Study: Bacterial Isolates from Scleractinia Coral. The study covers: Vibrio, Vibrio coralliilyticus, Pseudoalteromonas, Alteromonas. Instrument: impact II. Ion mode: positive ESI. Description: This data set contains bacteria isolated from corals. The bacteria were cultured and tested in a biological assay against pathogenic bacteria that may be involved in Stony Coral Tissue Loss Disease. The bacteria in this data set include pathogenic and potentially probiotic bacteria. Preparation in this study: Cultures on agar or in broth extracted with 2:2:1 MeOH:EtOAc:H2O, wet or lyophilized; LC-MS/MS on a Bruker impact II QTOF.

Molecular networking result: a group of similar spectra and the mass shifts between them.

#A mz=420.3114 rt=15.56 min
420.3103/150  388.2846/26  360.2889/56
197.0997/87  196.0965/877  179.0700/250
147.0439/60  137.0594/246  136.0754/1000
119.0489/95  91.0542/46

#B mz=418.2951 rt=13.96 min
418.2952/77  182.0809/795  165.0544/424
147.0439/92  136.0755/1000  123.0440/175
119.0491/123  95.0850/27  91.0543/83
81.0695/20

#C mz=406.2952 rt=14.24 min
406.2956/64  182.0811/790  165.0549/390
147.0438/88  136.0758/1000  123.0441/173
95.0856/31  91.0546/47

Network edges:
B vs C: delta m/z 11.9999, +C
A vs C: delta m/z 14.0163, +CH2

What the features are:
C: Fragments: 182.0811 C9H12NO3+, 165.0549 C9H9O3+, 147.0438 C9H7O2+, 136.0758 C8H10NO+, 123.0441 C7H7O2+, 91.0546 C7H7+. [M+H]+ of Tyr-C15:0 (C24H39NO4); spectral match. CCCCCCCCCCCCCCC(=O)NC(Cc1ccc(O)cc1)C(=O)O Chain isomers are possible. Belongs to Organic acids and derivatives / Carboxylic acids and derivatives.
B: Ion C25H40NO4+, likely [M+H]+ of C25H39NO4; structure open. Likely class: Carboxylic acids and derivatives.
A: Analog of Tyr-C15:0 (CCCCCCCCCCCCCCC(=O)NC(Cc1ccc(O)cc1)C(=O)O); mass difference +14.0157, +CH2. That gives C25H41NO4 ([M+H]+). Likely change: one more CH2 (methylated form or homolog).
